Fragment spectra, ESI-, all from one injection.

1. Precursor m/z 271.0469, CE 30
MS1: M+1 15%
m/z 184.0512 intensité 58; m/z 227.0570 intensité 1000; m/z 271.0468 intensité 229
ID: Likely formula C12H8N4O4 ([M-H]-, ion C12H7N4O4-). Confidence 0.99. RT 3.4 min.
Peak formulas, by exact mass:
  271.0468 = C12H7N4O4- precursor
  227.0570 = C11H7N4O2- loss of CO2
  184.0512 = C10H6N3O- loss of C2HNO3

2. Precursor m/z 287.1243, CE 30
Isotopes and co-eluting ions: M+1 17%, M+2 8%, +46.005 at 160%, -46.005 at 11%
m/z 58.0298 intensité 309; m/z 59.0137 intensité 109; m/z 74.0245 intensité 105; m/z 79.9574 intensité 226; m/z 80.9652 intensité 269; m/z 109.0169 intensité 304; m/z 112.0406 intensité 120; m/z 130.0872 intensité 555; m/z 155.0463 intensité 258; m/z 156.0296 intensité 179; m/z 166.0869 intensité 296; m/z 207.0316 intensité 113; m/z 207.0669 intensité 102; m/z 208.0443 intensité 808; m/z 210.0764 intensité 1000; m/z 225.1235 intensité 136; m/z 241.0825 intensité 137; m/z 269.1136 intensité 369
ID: Ion formula C12H19N2O6-; adduct and structure open. Likely class: Carboxylic acids and derivatives. Confidence 1.00. RT 3.4 min.
Peak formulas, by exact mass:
  269.1136 = C12H17N2O5- loss of H2O
  241.0825 = C10H13N2O5- loss of C2H6O
  225.1235 = C11H17N2O3- loss of CH2O3
  210.0764 = C10H12NO4- loss of C2H7NO2
  166.0869 = C9H12NO2-
  156.0296 = C6H6NO4-
  155.0463 = C6H7N2O3-
  130.0872 = C6H12NO2-
  112.0406 = C5H6NO2-
  109.0169 = C5H3NO2-•
  74.0245 = C2H4NO2-
  59.0137 = C2H3O2-
  58.0298 = C2H4NO-

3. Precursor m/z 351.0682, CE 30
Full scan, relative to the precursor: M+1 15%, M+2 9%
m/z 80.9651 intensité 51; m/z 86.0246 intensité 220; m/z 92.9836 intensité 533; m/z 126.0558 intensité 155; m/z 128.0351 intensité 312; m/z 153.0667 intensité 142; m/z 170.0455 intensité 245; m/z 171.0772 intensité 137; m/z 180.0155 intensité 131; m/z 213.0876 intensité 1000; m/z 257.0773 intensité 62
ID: Likely formula C12H20N2O6S2 ([M-H]-, ion C12H19N2O6S2-). Likely class: Carboxylic acids and derivatives. Confidence 0.99. RT 3.5 min.
Peak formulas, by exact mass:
  257.0773 = C10H13N2O6- loss of C2H6S2
  213.0876 = C9H13N2O4-
  180.0155 = C5H10NO2S2-
  171.0772 = C7H11N2O3-
  170.0455 = C7H8NO4-
  153.0667 = C7H9N2O2-
  128.0351 = C5H6NO3-
  126.0558 = C6H8NO2-
  86.0246 = C3H4NO2-
  80.9651 = HO3S-

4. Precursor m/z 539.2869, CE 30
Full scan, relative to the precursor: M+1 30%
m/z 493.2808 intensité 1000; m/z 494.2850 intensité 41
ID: No annotation. RT 3.4 min.

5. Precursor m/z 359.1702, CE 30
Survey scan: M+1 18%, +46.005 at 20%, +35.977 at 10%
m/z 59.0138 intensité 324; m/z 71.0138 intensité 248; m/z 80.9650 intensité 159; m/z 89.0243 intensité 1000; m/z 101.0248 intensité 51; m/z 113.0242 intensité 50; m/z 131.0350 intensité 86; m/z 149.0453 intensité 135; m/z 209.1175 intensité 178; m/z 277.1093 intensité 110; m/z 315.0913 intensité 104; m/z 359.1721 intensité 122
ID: Likely formula C17H28O8 ([M-H]-, ion C17H27O8-). Confidence 0.76. RT 3.4 min.
Peak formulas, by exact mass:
  359.1721 = C17H27O8- precursor
  209.1175 = C12H17O3-
  149.0453 = C5H9O5-
  131.0350 = C5H7O4-
  113.0242 = C5H5O3-
  101.0248 = C4H5O3-
  89.0243 = C3H5O3-
  71.0138 = C3H3O2-
  59.0138 = C2H3O2-

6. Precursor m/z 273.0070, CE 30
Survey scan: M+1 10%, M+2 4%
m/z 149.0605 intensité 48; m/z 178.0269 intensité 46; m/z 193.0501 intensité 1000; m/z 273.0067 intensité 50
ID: Likely formula C10H10O7S ([M-H]-, ion C10H9O7S-). Likely class: Cinnamic acids and derivatives. Confidence 1.00. RT 3.5 min.
Peak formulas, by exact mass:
  273.0067 = C10H9O7S- precursor
  193.0501 = C10H9O4- loss of SO3
  149.0605 = C9H9O2-
Structure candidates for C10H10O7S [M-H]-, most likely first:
  ferulic acid 4-sulfate, COc1cc(C=CC(=O)O)ccc1OS(=O)(=O)O (0.48)
  Isoferulic acid 3-sulfate, COc1ccc(C=CC(=O)O)cc1OS(=O)(=O)O (0.09)
  something else (0.43)

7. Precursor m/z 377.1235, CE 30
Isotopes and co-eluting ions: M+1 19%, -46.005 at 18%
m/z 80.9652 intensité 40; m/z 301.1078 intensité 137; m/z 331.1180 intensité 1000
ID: Ion formula C19H21O8-; adduct and structure open. Confidence 1.00. RT 3.4 min.
Peak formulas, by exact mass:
  331.1180 = C18H19O6- loss of CH2O2
  301.1078 = C17H17O5- loss of C2H4O3

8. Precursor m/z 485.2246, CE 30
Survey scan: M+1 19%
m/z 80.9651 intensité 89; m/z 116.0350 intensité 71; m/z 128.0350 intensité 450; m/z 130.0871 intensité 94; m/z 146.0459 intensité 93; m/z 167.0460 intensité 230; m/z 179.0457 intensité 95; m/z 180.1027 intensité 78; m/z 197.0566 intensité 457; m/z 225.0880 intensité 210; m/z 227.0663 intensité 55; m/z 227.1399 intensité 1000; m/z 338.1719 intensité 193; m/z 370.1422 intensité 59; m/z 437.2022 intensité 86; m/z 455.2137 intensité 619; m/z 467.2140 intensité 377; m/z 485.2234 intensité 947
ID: Likely formula C21H34N4O9 ([M-H]-, ion C21H33N4O9-). Confidence 0.99. RT 3.5 min.
Peak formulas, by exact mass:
  485.2234 = C21H33N4O9- precursor
  467.2140 = C21H31N4O8- loss of H2O
  455.2137 = C20H31N4O8- loss of CH2O
  437.2022 = C20H29N4O7- loss of CH4O2
  338.1719 = C16H24N3O5-
  227.1399 = C11H19N2O3-
  227.0663 = C9H11N2O5-
  225.0880 = C10H13N2O4-
  197.0566 = C8H9N2O4-
  180.1027 = C10H14NO2-
  179.0457 = C8H7N2O3-
  167.0460 = C7H7N2O3-
  146.0459 = C5H8NO4-
  130.0871 = C6H12NO2-
  128.0350 = C5H6NO3-
  116.0350 = C4H6NO3-

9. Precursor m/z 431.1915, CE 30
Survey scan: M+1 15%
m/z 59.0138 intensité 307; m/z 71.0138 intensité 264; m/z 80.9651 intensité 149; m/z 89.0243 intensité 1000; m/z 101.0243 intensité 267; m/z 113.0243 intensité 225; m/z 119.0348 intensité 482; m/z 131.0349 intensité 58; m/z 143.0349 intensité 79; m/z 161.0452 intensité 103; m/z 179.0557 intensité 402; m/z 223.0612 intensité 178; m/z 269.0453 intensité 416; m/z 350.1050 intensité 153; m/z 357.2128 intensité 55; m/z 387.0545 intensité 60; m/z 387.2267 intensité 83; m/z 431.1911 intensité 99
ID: Ion formula C20H31O10-; adduct and structure open. Confidence 0.95. RT 3.5 min.
Peak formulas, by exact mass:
  431.1911 = C20H31O10- precursor
  223.0612 = C11H11O5-
  179.0557 = C6H11O6-
  161.0452 = C6H9O5-
  143.0349 = C6H7O4-
  131.0349 = C5H7O4-
  119.0348 = C4H7O4-
  113.0243 = C5H5O3-
  101.0243 = C4H5O3-
  89.0243 = C3H5O3-
  71.0138 = C3H3O2-
  59.0138 = C2H3O2-
Structure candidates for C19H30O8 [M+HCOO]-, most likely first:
  CC(=O)C=CC12OC1(C)CC(OC1OC(CO)C(O)C(O)C1O)CC2(C)C (0.06)
  Citroside A, CC(=O)C=C=C1C(C)(C)CC(O)CC1(C)OC1OC(CO)C(O)C(O)C1O (0.06)
  something else (0.88)

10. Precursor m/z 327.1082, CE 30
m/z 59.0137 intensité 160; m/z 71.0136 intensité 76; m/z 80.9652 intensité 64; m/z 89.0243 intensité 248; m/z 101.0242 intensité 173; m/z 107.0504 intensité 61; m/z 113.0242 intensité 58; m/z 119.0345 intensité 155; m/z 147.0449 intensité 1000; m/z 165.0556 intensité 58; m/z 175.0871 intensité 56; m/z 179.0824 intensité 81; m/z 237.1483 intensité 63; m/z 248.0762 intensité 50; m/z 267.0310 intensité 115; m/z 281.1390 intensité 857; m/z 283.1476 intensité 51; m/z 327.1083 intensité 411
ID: Ion formula C15H19O8-; adduct and structure open. Confidence 1.00. RT 3.5 min.
Peak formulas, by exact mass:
  327.1083 = C15H19O8- precursor
  165.0556 = C9H9O3-
  147.0449 = C9H7O2-
  119.0345 = C4H7O4-
  113.0242 = C5H5O3-
  107.0504 = C7H7O-
  101.0242 = C4H5O3-
  89.0243 = C3H5O3-
  71.0136 = C3H3O2-
  59.0137 = C2H3O2-

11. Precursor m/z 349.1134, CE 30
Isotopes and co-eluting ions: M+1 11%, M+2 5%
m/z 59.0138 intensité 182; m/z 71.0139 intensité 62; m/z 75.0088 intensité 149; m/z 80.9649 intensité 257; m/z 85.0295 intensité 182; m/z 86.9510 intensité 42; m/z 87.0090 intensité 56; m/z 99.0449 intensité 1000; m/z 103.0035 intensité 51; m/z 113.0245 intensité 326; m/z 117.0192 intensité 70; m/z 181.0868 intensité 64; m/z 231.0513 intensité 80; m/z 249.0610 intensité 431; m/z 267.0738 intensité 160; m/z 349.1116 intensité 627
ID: Ion formula C14H21O10-; adduct and structure open. Confidence 1.00. RT 3.4 min.
Peak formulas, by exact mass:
  349.1116 = C14H21O10- precursor
  249.0610 = C9H13O8-
  231.0513 = C9H11O7-
  181.0868 = C10H13O3-
  117.0192 = C4H5O4-
  113.0245 = C5H5O3-
  103.0035 = C3H3O4-
  99.0449 = C5H7O2-
  87.0090 = C3H3O3-
  85.0295 = C4H5O2-
  75.0088 = C2H3O3-
  71.0139 = C3H3O2-
  59.0138 = C2H3O2-

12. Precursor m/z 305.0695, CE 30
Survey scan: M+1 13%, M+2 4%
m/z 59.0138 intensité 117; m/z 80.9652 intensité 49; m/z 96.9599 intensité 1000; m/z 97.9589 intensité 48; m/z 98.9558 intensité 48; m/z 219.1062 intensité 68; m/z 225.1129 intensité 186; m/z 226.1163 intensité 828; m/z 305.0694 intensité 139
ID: Likely formula C12H18O7S ([M-H]-, ion C12H17O7S-). Confidence 0.99. RT 3.4 min.
Peak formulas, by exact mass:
  305.0694 = C12H17O7S- precursor
  225.1129 = C12H17O4- loss of SO3
  96.9599 = HO4S-
  80.9652 = HO3S-
  59.0138 = C2H3O2-

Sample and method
Sample origin: Mus musculus
Mass spectrometer: Thermo Orbitrap Exploris 120
Preparation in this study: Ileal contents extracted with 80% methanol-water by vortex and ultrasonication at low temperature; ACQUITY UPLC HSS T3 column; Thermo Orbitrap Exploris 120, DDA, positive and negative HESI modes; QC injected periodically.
Run details: strain: C57BL/6J; dose: 0 mg/kg; extract: 80% methanol-water; treatment: saline control (gavage); material: ileal contents; time: 8 weeks
Study: High fluoride exposure disrupts the intestinal microbiota and induces intestinal barrier damage
Accession: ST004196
